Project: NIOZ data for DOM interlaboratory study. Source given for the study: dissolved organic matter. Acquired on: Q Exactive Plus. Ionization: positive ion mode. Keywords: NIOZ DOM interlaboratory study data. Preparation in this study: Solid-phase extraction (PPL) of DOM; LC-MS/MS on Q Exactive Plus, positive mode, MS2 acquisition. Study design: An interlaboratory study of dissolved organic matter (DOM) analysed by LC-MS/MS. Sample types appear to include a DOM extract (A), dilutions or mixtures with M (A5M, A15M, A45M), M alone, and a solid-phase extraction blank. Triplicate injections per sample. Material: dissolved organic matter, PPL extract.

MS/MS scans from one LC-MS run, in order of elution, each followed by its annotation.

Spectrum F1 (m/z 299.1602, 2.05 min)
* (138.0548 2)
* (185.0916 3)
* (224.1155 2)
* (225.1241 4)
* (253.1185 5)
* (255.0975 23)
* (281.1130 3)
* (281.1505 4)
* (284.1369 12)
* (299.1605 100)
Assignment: Ion C14H23N2O5+, likely [M+H]+ of C14H22N2O5; structure open.
Peak formulas, by exact mass: 138.0548 = C7H8NO2+; 224.1155 = C11H16N2O3+•; 225.1241 = C11H17N2O3+ (C3H6O2 lost); 253.1185 = C12H17N2O4+ (C2H6O lost); 255.0975 = C11H15N2O5+ (C3H8 lost); 281.1505 = C14H21N2O4+ (H2O lost); 284.1369 = C13H20N2O5+•; 299.1605 = precursor

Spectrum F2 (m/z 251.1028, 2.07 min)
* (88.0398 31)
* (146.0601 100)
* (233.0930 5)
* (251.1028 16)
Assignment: Ion C12H15N2O4+, likely [M+H]+ of C12H14N2O4; structure open.
Peak formulas, by exact mass: 88.0398 = C3H6NO2+; 146.0601 = C9H8NO+; 233.0930 = C12H13N2O3+ (H2O lost); 251.1028 = precursor
Ranked candidates for C12H14N2O4 [M+H]+: COC(=O)C(N)CC1(O)C(=O)Nc2ccccc21 (in silico), p=10%; something else, p=90%

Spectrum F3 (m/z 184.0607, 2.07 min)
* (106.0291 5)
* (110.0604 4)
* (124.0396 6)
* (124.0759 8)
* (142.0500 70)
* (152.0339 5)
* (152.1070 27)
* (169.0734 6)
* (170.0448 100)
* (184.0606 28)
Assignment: Ion C8H10NO4+, likely [M+H]+ of C8H9NO4; structure open.
Peak formulas, by exact mass: 106.0291 = C6H4NO+ (C2H6O3 lost); 110.0604 = C6H8NO+ (C2H2O3 lost); 124.0396 = C6H6NO2+ (C2H4O2 lost); 142.0500 = C6H8NO3+ (C2H2O lost); 152.0339 = C7H6NO3+ (CH4O lost); 170.0448 = C7H8NO4+ (CH2 lost); 184.0606 = precursor
Ranked candidates for C8H9NO4 [M+H]+: methyl 5-(dihydroxymethyl)pyridine-2-carboxylate, COC(=O)c1ccc(C(O)O)cn1, p=16%; something else, p=84%

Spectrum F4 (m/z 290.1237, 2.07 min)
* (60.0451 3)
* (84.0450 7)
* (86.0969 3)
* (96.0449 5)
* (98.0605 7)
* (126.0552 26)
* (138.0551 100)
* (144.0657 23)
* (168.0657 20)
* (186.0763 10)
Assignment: Composition C12H20NO7+; not identified further. Likely class: Organooxygen compounds.
Peak formulas, by exact mass: 84.0450 = C4H6NO+; 96.0449 = C5H6NO+; 98.0605 = C5H8NO+; 126.0552 = C6H8NO2+; 138.0551 = C7H8NO2+; 144.0657 = C6H10NO3+; 168.0657 = C8H10NO3+; 186.0763 = C8H12NO4+

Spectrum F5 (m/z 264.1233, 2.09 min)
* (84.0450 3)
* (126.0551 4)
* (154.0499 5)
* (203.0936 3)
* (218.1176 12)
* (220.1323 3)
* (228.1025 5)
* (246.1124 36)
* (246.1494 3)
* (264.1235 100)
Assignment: Composition C14H18NO4+; not identified further.
Peak formulas, by exact mass: 84.0450 = C4H6NO+; 126.0551 = C6H8NO2+; 154.0499 = C7H8NO3+; 218.1176 = C13H16NO2+ (CH2O2 lost); 228.1025 = C14H14NO2+ (2 H2O lost); 246.1124 = C14H16NO3+ (H2O lost); 264.1235 = precursor

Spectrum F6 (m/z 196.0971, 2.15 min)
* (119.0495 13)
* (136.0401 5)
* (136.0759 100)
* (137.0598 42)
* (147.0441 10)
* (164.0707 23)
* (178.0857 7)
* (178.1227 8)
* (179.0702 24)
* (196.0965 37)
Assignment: [M+H]+ of C10H13NO3. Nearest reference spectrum Tyrosine methyl ester, COC(=O)C(N)Cc1ccc(O)cc1; the fit is partial, so an isomer is as likely.
Peak formulas, by exact mass: 119.0495 = C8H7O+ (C2H7NO2 lost); 136.0759 = C8H10NO+ (C2H4O2 lost); 137.0598 = C8H9O2+ (C2H5NO lost); 147.0441 = C9H7O2+ (CH7NO lost); 179.0702 = C10H11O3+ (NH3 lost); 196.0965 = precursor

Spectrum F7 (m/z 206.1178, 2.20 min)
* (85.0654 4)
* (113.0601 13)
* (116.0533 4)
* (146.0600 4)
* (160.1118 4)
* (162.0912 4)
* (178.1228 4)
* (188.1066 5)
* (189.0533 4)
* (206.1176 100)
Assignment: Composition C12H16NO2+; not identified further.
Peak formulas, by exact mass: 85.0654 = C5H9O+; 113.0601 = C6H9O2+ (C6H7N lost); 146.0600 = C9H8NO+ (C3H8O lost); 160.1118 = C11H14N+ (CH2O2 lost); 162.0912 = C10H12NO+ (C2H4O lost); 178.1228 = C11H16NO+ (CO lost); 188.1066 = C12H14NO+ (H2O lost); 206.1176 = precursor

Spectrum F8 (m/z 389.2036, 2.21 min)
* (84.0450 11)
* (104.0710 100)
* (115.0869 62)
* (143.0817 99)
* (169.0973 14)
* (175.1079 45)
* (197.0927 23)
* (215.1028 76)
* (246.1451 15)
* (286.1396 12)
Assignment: Ion C16H29N4O7+, likely [M+H]+ of C16H28N4O7; structure open.
Peak formulas, by exact mass: 84.0450 = C4H6NO+; 104.0710 = C4H10NO2+; 115.0869 = C5H11N2O+; 143.0817 = C6H11N2O2+; 169.0973 = C8H13N2O2+; 175.1079 = C7H15N2O3+; 197.0927 = C9H13N2O3+; 215.1028 = C9H15N2O4+; 246.1451 = C10H20N3O4+

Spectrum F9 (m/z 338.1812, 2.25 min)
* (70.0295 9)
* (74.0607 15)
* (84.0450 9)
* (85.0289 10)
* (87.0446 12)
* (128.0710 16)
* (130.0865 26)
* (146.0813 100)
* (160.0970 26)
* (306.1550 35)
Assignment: Ion C14H28NO8+, likely [M+H]+ of C14H27NO8; structure open. Likely class: Organooxygen compounds.
Peak formulas, by exact mass: 70.0295 = C3H4NO+; 74.0607 = C3H8NO+; 84.0450 = C4H6NO+; 85.0289 = C4H5O2+; 87.0446 = C4H7O2+; 128.0710 = C6H10NO2+; 130.0865 = C6H12NO2+; 146.0813 = C6H12NO3+; 160.0970 = C7H14NO3+; 306.1550 = C13H24NO7+ (CH4O lost)

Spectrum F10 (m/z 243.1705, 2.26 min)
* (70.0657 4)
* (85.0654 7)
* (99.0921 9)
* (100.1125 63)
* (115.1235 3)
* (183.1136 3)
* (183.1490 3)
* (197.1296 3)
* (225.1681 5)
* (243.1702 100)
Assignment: Ion C12H23N2O3+, likely [M+H]+ of C12H22N2O3; structure open. Likely class: Carboxylic acids and derivatives.
Peak formulas, by exact mass: 70.0657 = C4H8N+; 85.0654 = C5H9O+; 99.0921 = C5H11N2+; 100.1125 = C6H14N+; 115.1235 = C6H15N2+; 183.1136 = C9H15N2O2+ (C3H8O lost); 183.1490 = C10H19N2O+ (C2H4O2 lost); 197.1296 = C10H17N2O2+ (C2H6O lost); 243.1702 = precursor

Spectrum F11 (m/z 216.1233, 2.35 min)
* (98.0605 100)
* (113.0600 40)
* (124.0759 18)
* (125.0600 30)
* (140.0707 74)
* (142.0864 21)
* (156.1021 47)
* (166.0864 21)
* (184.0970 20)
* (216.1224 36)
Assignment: Composition C10H18NO4+; not identified further.
Peak formulas, by exact mass: 98.0605 = C5H8NO+; 113.0600 = C6H9O2+; 124.0759 = C7H10NO+ (C3H8O3 lost); 125.0600 = C7H9O2+ (C3H9NO2 lost); 140.0707 = C7H10NO2+ (C3H8O2 lost); 142.0864 = C7H12NO2+ (C3H6O2 lost); 156.1021 = C8H14NO2+ (C2H4O2 lost); 166.0864 = C9H12NO2+ (CH6O2 lost); 184.0970 = C9H14NO3+ (CH4O lost); 216.1224 = precursor

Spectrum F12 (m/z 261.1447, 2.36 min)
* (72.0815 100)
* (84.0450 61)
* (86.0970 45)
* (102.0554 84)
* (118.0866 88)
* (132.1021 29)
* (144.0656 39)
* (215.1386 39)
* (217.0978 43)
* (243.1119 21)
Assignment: Ion C11H21N2O5+, likely [M+H]+ of C11H20N2O5; structure open.
Peak formulas, by exact mass: 72.0815 = C4H10N+; 84.0450 = C4H6NO+; 86.0970 = C5H12N+; 102.0554 = C4H8NO2+; 118.0866 = C5H12NO2+; 132.1021 = C6H14NO2+; 144.0656 = C6H10NO3+

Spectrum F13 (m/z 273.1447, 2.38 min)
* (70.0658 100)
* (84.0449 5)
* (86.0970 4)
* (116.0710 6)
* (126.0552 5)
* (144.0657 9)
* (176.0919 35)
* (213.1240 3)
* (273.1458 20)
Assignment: Ion C12H21N2O5+, likely [M+H]+ of C12H20N2O5; structure open.
Peak formulas, by exact mass: 70.0658 = C4H8N+; 84.0449 = C4H6NO+; 116.0710 = C5H10NO2+; 126.0552 = C6H8NO2+; 144.0657 = C6H10NO3+; 176.0919 = C7H14NO4+ (C5H7NO lost); 273.1458 = precursor

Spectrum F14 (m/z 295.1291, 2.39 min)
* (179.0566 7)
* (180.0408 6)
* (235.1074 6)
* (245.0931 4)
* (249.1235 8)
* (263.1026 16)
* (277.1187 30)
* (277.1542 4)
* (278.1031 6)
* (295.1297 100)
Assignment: Tentative composition C14H19N2O5+.
Peak formulas, by exact mass: 245.0931 = C13H13N2O3+ (CH6O2 lost); 249.1235 = C13H17N2O3+ (CH2O2 lost); 263.1026 = C13H15N2O4+ (CH4O lost); 277.1187 = C14H17N2O4+ (H2O lost); 278.1031 = C14H16NO5+ (NH3 lost); 295.1297 = precursor

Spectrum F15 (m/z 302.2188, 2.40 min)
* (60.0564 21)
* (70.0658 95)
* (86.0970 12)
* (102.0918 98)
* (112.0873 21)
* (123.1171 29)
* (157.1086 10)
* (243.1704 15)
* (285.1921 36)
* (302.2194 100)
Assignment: Ion C13H28N5O3+, likely [M+H]+ of C13H27N5O3; structure open. Likely class: Carboxylic acids and derivatives.
Peak formulas, by exact mass: 70.0658 = C4H8N+; 86.0970 = C5H12N+; 102.0918 = C5H12NO+; 112.0873 = C5H10N3+; 123.1171 = C9H15+; 157.1086 = C6H13N4O+; 243.1704 = C12H23N2O3+ (CH5N3 lost); 285.1921 = C13H25N4O3+ (NH3 lost); 302.2194 = precursor

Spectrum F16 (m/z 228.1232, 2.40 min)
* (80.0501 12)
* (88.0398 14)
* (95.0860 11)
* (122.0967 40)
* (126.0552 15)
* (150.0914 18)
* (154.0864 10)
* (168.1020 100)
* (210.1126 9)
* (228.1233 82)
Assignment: Ion C11H18NO4+, likely [M+H]+ of C11H17NO4; structure open.
Peak formulas, by exact mass: 80.0501 = C5H6N+; 88.0398 = C3H6NO2+; 95.0860 = C7H11+; 122.0967 = C8H12N+; 126.0552 = C6H8NO2+; 150.0914 = C9H12NO+ (C2H6O3 lost); 154.0864 = C8H12NO2+ (C3H6O2 lost); 168.1020 = C9H14NO2+ (C2H4O2 lost); 210.1126 = C11H16NO3+ (H2O lost); 228.1233 = precursor

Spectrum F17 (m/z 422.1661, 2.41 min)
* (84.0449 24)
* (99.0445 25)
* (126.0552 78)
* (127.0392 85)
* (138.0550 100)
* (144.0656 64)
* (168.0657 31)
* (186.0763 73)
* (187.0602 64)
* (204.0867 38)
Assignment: Composition C17H28NO11+; not identified further. Likely class: Organooxygen compounds.
Peak formulas, by exact mass: 84.0449 = C4H6NO+; 99.0445 = C5H7O2+; 126.0552 = C6H8NO2+; 127.0392 = C6H7O3+; 138.0550 = C7H8NO2+; 144.0656 = C6H10NO3+; 168.0657 = C8H10NO3+; 186.0763 = C8H12NO4+; 187.0602 = C8H11O5+; 204.0867 = C8H14NO5+

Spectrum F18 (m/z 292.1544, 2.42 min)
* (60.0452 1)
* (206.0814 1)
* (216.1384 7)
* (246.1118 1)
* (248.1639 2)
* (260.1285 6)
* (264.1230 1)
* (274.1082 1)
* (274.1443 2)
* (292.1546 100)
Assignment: Composition C16H22NO4+; not identified further.
Peak formulas, by exact mass: 60.0452 = C2H6NO+; 206.0814 = C11H12NO3+ (C5H10O lost); 216.1384 = C14H18NO+ (C2H4O3 lost); 260.1285 = C15H18NO3+ (CH4O lost); 264.1230 = C14H18NO4+ (C2H4 lost); 274.1443 = C16H20NO3+ (H2O lost); 292.1546 = precursor

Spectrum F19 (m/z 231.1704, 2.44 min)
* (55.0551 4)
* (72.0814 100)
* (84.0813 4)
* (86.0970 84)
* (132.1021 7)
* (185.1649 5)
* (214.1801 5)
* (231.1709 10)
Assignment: Level 3: C11H22N2O3 | [M+H]+ | ValylIsoleucine or isomer | CCC(C)C(NC(=O)C(N)C(C)C)C(=O)O.
Peak formulas, by exact mass: 55.0551 = C4H7+; 72.0814 = C4H10N+; 84.0813 = C5H10N+; 86.0970 = C5H12N+; 132.1021 = C6H14NO2+ (C5H9NO lost); 185.1649 = C10H21N2O+ (CH2O2 lost); 231.1709 = precursor

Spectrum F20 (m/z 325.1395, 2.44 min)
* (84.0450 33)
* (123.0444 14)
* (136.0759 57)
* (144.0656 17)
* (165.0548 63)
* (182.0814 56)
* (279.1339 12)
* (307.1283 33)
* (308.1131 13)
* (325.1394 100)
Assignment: Ion C15H21N2O6+, likely [M+H]+ of C15H20N2O6; structure open.
Peak formulas, by exact mass: 84.0450 = C4H6NO+; 123.0444 = C7H7O2+; 136.0759 = C8H10NO+; 144.0656 = C6H10NO3+; 165.0548 = C9H9O3+; 182.0814 = C9H12NO3+; 279.1339 = C14H19N2O4+ (CH2O2 lost); 308.1131 = C15H18NO6+ (NH3 lost); 325.1394 = precursor

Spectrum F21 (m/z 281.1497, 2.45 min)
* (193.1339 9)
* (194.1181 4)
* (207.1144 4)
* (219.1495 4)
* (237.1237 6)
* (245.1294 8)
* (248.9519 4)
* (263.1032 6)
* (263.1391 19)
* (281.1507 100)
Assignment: Composition C14H21N2O4+; not identified further.
Peak formulas, by exact mass: 193.1339 = C11H17N2O+ (C3H4O3 lost); 194.1181 = C11H16NO2+ (C3H5NO2 lost); 207.1144 = C11H15N2O2+ (C3H6O2 lost); 219.1495 = C13H19N2O+ (CH2O3 lost); 237.1237 = C12H17N2O3+ (C2H4O lost); 245.1294 = C14H17N2O2+ (2 H2O lost); 263.1391 = C14H19N2O3+ (H2O lost); 281.1507 = precursor

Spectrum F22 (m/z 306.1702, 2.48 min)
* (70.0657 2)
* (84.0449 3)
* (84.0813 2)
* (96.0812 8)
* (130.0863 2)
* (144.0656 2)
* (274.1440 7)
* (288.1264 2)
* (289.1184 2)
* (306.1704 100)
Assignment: Composition C17H24NO4+; not identified further.
Peak formulas, by exact mass: 70.0657 = C4H8N+; 84.0449 = C4H6NO+; 84.0813 = C5H10N+; 96.0812 = C6H10N+; 130.0863 = C6H12NO2+; 144.0656 = C6H10NO3+; 274.1440 = C16H20NO3+ (CH4O lost); 306.1704 = precursor

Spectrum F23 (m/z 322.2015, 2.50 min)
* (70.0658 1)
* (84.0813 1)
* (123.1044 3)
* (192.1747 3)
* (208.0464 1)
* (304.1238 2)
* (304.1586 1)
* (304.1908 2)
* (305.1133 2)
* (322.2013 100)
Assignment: Composition C18H28NO4+; not identified further.
Peak formulas, by exact mass: 70.0658 = C4H8N+; 84.0813 = C5H10N+; 192.1747 = C13H22N+; 304.1908 = C18H26NO3+ (H2O lost); 322.2013 = precursor

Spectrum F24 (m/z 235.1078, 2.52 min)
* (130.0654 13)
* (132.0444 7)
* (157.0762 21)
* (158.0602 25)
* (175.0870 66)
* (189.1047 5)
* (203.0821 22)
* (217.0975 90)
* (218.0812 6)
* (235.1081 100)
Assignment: Composition C12H15N2O3+; not identified further.
Peak formulas, by exact mass: 130.0654 = C9H8N+; 132.0444 = C8H6NO+; 157.0762 = C10H9N2+ (C2H6O3 lost); 158.0602 = C10H8NO+ (C2H7NO2 lost); 175.0870 = C10H11N2O+ (C2H4O2 lost); 203.0821 = C11H11N2O2+ (CH4O lost); 217.0975 = C12H13N2O2+ (H2O lost); 218.0812 = C12H12NO3+ (NH3 lost); 235.1081 = precursor

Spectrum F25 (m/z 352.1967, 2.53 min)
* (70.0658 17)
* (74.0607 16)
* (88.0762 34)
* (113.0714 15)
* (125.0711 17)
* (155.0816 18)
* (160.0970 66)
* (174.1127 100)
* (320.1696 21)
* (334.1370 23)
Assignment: Ion C15H30NO8+, likely [M+H]+ of C15H29NO8; structure open. Likely class: Organooxygen compounds.
Peak formulas, by exact mass: 70.0658 = C4H8N+; 74.0607 = C3H8NO+; 88.0762 = C4H10NO+; 160.0970 = C7H14NO3+; 174.1127 = C8H16NO3+

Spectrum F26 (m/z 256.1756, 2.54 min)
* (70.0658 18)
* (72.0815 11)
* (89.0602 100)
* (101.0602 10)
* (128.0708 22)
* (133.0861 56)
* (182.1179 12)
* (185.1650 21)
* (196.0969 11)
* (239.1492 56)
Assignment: Composition C10H26NO6+; not identified further.
Peak formulas, by exact mass: 89.0602 = C4H9O2+; 101.0602 = C5H9O2+; 133.0861 = C6H13O3+; 239.1492 = C10H23O6+ (NH3 lost)

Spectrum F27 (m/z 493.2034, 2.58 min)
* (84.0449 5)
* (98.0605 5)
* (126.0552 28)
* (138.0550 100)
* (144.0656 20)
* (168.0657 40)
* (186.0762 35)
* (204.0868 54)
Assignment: Composition C20H33N2O12+; not identified further.
Peak formulas, by exact mass: 84.0449 = C4H6NO+; 98.0605 = C5H8NO+; 126.0552 = C6H8NO2+; 138.0550 = C7H8NO2+; 144.0656 = C6H10NO3+; 168.0657 = C8H10NO3+; 186.0762 = C8H12NO4+; 204.0868 = C8H14NO5+

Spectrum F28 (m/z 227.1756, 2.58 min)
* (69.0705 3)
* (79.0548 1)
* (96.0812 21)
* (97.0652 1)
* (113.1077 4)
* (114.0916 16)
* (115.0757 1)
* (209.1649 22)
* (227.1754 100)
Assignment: Composition C12H23N2O2+; not identified further.
Peak formulas, by exact mass: 69.0705 = C5H9+; 79.0548 = C6H7+; 96.0812 = C6H10N+; 97.0652 = C6H9O+; 113.1077 = C6H13N2+; 114.0916 = C6H12NO+; 115.0757 = C6H11O2+; 209.1649 = C12H21N2O+ (H2O lost); 227.1754 = precursor

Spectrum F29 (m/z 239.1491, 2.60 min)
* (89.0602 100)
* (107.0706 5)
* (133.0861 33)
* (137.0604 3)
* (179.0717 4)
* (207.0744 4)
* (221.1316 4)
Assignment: Composition C10H23O6+; not identified further. Possibly formed in the source.
Peak formulas, by exact mass: 89.0602 = C4H9O2+; 107.0706 = C4H11O3+; 133.0861 = C6H13O3+

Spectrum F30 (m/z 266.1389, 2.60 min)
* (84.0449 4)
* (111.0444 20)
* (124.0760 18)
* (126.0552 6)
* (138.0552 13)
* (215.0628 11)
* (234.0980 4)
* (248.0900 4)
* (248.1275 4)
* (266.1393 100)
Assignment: Composition C14H20NO4+; not identified further.
Peak formulas, by exact mass: 84.0449 = C4H6NO+; 111.0444 = C6H7O2+; 124.0760 = C7H10NO+; 126.0552 = C6H8NO2+; 138.0552 = C7H8NO2+; 266.1393 = precursor

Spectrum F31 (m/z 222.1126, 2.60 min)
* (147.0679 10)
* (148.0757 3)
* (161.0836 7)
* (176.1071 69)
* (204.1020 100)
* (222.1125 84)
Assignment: Ion C12H16NO3+, likely [M+H]+ of C12H15NO3; structure open.
Peak formulas, by exact mass: 147.0679 = C9H9NO+•; 176.1071 = C11H14NO+ (CH2O2 lost); 204.1020 = C12H14NO2+ (H2O lost); 222.1125 = precursor

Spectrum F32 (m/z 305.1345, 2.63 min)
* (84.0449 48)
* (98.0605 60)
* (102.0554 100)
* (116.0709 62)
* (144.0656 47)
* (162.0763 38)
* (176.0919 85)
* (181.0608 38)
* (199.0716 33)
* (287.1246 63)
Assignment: Ion C12H21N2O7+, likely [M+H]+ of C12H20N2O7; structure open. Likely class: Carboxylic acids and derivatives.
Peak formulas, by exact mass: 84.0449 = C4H6NO+; 98.0605 = C5H8NO+; 102.0554 = C4H8NO2+; 116.0709 = C5H10NO2+; 144.0656 = C6H10NO3+; 162.0763 = C6H12NO4+; 176.0919 = C7H14NO4+; 199.0716 = C8H11N2O4+; 287.1246 = C12H19N2O6+ (H2O lost)

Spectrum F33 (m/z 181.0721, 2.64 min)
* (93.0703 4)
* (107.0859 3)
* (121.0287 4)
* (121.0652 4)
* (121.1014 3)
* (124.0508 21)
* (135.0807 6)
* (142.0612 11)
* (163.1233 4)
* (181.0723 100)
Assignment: Ion C7H9N4O2+, likely [M+H]+ of C7H8N4O2; structure open.
Peak formulas, by exact mass: 124.0508 = C5H6N3O+ (C2H3NO lost); 142.0612 = C5H8N3O2+ (C2HN lost); 181.0723 = precursor
Ranked candidates for C7H8N4O2 [M+H]+: Theophylline, Cn1c(=O)c2[nH]cnc2n(C)c1=O, p=19%; 1,9-dimethyl-7H-purine-6,8-dione, Cn1cnc2c([nH]c(=O)n2C)c1=O, p=4%; something else, p=77%

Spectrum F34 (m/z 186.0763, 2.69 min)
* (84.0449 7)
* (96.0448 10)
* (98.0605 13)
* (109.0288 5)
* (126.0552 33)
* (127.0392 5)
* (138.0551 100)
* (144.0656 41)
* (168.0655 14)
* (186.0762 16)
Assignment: Composition C8H12NO4+; not identified further. Likely class: Organooxygen compounds.
Peak formulas, by exact mass: 84.0449 = C4H6NO+; 96.0448 = C5H6NO+ (C3H6O3 lost); 98.0605 = C5H8NO+ (C3H4O3 lost); 109.0288 = C6H5O2+ (C2H7NO2 lost); 126.0552 = C6H8NO2+ (C2H4O2 lost); 127.0392 = C6H7O3+ (C2H5NO lost); 138.0551 = C7H8NO2+ (CH4O2 lost); 144.0656 = C6H10NO3+ (C2H2O lost); 168.0655 = C8H10NO3+ (H2O lost); 186.0762 = precursor

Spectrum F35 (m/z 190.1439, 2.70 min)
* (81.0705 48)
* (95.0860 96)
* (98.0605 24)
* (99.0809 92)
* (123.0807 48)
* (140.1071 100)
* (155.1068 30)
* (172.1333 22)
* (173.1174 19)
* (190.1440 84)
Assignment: Ion C9H20NO3+, likely [M+H]+ of C9H19NO3; structure open.
Peak formulas, by exact mass: 81.0705 = C6H9+; 95.0860 = C7H11+ (C2H9NO3 lost); 98.0605 = C5H8NO+ (C4H12O2 lost); 99.0809 = C6H11O+ (C3H9NO2 lost); 123.0807 = C8H11O+ (CH9NO2 lost); 140.1071 = C8H14NO+ (CH6O2 lost); 155.1068 = C9H15O2+ (H2O + NH3 lost); 172.1333 = C9H18NO2+ (H2O lost); 173.1174 = C9H17O3+ (NH3 lost); 190.1440 = precursor

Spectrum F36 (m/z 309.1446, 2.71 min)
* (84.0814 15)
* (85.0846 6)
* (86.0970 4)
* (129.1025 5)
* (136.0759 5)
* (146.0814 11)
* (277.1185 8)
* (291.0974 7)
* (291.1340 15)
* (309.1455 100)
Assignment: Composition C15H21N2O5+; not identified further.
Peak formulas, by exact mass: 84.0814 = C5H10N+; 86.0970 = C5H12N+; 129.1025 = C6H13N2O+; 136.0759 = C8H10NO+; 146.0814 = C6H12NO3+; 277.1185 = C14H17N2O4+ (CH4O lost); 291.1340 = C15H19N2O4+ (H2O lost); 309.1455 = precursor

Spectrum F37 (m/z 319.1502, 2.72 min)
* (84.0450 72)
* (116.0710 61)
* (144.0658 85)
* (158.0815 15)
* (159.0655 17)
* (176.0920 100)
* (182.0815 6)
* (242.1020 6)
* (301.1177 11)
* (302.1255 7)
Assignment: Ion C13H23N2O7+, likely [M+H]+ of C13H22N2O7; structure open.
Peak formulas, by exact mass: 84.0450 = C4H6NO+; 116.0710 = C5H10NO2+; 144.0658 = C6H10NO3+; 158.0815 = C7H12NO3+; 159.0655 = C7H11O4+; 176.0920 = C7H14NO4+; 182.0815 = C9H12NO3+
Ranked candidates for C13H22N2O7 [M+H]+: COC(=O)CCC(NC(=O)CCC(N)C(=O)OC)C(=O)OC, p=47%; something else, p=53%

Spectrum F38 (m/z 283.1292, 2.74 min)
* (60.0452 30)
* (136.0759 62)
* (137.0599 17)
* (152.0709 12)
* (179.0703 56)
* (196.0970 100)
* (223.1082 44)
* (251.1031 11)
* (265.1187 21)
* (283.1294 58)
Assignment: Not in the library, but it fragments like Ser-Tyr (NC(CO)C(=O)NC(Cc1ccc(O)cc1)C(=O)O) offset by +14.0157 = +CH2. Formula C13H18N2O5, [M+H]+. Treat the relationship as a lead only.
Peak formulas, by exact mass: 60.0452 = C2H6NO+; 136.0759 = C8H10NO+; 137.0599 = C8H9O2+; 179.0703 = C10H11O3+; 196.0970 = C10H14NO3+ (C3H5NO2 lost); 223.1082 = C11H15N2O3+ (C2H4O2 lost); 251.1031 = C12H15N2O4+ (CH4O lost); 265.1187 = C13H17N2O4+ (H2O lost); 283.1294 = precursor
